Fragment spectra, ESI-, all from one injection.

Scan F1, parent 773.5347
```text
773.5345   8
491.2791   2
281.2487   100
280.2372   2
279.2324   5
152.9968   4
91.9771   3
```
PG 18:1_18:1, C42H79O10P, [M-H]-; phosphatidylglycerol (or its isomer BMP) by its class-specific fragments. Retention 551 s. CE 27.5.

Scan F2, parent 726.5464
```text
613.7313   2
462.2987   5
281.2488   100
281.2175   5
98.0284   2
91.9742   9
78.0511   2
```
Main product ions: 462.2987 C23H45NO6P-, 281.2488 C18H33O2-. Lipid PE O-36:3 (C41H78NO7P, [M-H]-); chains and positions are not fixed. Estimated probability 0.96. Retention 741 s. CE 27.5.

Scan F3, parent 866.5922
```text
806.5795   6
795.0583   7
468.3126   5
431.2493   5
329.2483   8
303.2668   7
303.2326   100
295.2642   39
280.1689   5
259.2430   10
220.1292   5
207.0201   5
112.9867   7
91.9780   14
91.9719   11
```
Main product ions: 303.2326 C20H31O2-, 295.2642 C19H35O2-, 259.2430 C19H31-. PC 19:1_20:4, C47H84NO8P, [M+HCOO]-; phosphatidylcholine by its class-specific fragments. Retention 588 s. CE 27.5.

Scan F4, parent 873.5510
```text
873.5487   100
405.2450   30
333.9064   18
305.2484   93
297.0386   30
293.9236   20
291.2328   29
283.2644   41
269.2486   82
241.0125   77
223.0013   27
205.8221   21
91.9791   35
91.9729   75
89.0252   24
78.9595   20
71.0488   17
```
Peaks explained: 305.2484 C20H33O2-, 297.0386 C9H14O9P-, 291.2328 C19H31O2-, 283.2644 C18H35O2-, 269.2486 C17H33O2-, 241.0125 C6H10O8P-. Level 3: PI 37:3 | C46H83O13P | [M-H]-. Retention 598 s. CE 27.5.

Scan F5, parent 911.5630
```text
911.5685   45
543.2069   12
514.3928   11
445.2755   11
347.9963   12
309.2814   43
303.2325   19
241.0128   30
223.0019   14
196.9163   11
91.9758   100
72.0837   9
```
Fragments are those of a phosphatidylinositol. Mass fits PI 20:1_20:4, C49H85O13P, as [M-H]-. Chain lengths come from the fragments; sn-positions and double-bond positions are open. Retention 577 s. CE 27.5.

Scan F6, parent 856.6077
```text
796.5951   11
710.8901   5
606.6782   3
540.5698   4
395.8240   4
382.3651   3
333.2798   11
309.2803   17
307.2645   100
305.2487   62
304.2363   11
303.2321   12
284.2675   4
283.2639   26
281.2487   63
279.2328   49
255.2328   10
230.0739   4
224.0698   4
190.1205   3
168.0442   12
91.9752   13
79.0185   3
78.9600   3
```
Lipid: PC 38:3 (C46H86NO8P, [M+HCOO]-). Only the total of carbons and double bonds is known. Retention 692 s. CE 27.5.

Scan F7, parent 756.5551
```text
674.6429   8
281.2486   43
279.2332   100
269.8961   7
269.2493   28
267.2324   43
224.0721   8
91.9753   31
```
The ion is C42H79NO8P-. Likely class: Glycerophospholipids. Estimated probability 0.99. Retention 591 s. CE 27.5.

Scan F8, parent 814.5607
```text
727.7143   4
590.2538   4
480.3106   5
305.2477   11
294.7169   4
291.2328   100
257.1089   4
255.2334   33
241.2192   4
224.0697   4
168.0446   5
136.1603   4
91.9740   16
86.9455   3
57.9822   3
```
The ion is C44H81NO10P-. Estimated probability 0.95. Retention 555 s. CE 27.5.

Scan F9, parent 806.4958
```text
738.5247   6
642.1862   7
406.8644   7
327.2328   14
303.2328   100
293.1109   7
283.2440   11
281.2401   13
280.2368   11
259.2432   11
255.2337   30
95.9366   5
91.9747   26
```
Lipid PE 36:4 (C41H74NO8P, [M-H+HCOONa]-); chains and positions are not fixed. This ion alone may not settle the call. Estimated probability 0.93. Retention 563 s. CE 27.5.

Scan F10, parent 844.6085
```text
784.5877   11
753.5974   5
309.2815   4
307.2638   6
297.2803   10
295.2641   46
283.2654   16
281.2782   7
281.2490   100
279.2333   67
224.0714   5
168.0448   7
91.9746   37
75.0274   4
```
PC 18:1_19:1, C45H86NO8P, [M+HCOO]-; phosphatidylcholine by its class-specific fragments. Retention 699 s. CE 27.5.

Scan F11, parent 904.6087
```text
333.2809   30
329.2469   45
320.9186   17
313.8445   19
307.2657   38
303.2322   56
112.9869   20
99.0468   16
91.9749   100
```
The ion is C51H87NO10P-. Likely class: Glycerophospholipids. Estimated probability 0.97. Retention 599 s. CE 27.5.

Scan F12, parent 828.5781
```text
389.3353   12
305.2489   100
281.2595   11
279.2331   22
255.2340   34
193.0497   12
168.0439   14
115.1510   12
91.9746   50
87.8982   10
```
Likely formula C44H82NO8P ([M+HCOO]-, ion C45H83NO10P-). Likely class: Glycerophospholipids. Estimated probability 0.94. Retention 663 s. CE 27.5.

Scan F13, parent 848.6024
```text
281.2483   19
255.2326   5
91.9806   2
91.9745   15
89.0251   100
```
The ion is C45H87NO11P-. This ion alone may not settle the call. Estimated probability 0.94. Retention 634 s. CE 27.5.

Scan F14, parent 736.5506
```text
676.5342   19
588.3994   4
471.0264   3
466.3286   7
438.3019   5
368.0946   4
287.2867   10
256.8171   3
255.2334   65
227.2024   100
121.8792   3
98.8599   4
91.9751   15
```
The ion is C39H79NO9P-. Likely class: Glycerophospholipids. Estimated probability 0.97. Retention 584 s. CE 27.5.

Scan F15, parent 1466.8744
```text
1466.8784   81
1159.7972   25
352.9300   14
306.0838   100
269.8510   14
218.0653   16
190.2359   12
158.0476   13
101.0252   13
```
Unassigned. Retention 689 s. CE 27.5.

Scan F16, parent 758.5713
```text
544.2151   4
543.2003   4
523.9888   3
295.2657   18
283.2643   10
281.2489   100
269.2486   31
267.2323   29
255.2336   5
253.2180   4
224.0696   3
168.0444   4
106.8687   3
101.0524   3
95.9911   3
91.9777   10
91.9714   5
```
Likely formula C42H82NO8P ([M-H]-, ion C42H81NO8P-). Likely class: Glycerophospholipids. Estimated probability 0.97. Retention 702 s. CE 27.5.

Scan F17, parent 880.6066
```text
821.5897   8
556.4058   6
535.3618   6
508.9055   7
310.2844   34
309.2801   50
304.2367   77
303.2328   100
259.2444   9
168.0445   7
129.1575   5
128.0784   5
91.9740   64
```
Fragment formulas: 309.2801 C20H37O2-, 303.2328 C20H31O2-, 259.2444 C19H31-, 168.0445 C4H11NO4P-. The ion is C49H87NO10P-. Estimated probability 0.94. Retention 642 s. CE 27.5.

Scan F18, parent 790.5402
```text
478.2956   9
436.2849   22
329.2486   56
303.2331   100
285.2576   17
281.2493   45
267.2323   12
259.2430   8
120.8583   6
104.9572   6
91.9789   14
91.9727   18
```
Main product ions: 329.2486 C22H33O2-, 303.2331 C20H31O2-. Likely formula C45H78NO8P ([M-H]-, ion C45H77NO8P-). Likely class: Glycerophospholipids. Estimated probability 0.97. Retention 612 s. CE 27.5.

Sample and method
Organism: Mus musculus
MS platform: Thermo Q Exactive Orbitrap
Material: blood plasma
Treatment: dimethyl fumarate
Medium: linoleic acid-enriched diet
Sample metadata: diet: LA; chromatography: Reversed phase; Thermo Acclaim C30 (150 x 2.1mm,3um); sample source: Plasma
Study: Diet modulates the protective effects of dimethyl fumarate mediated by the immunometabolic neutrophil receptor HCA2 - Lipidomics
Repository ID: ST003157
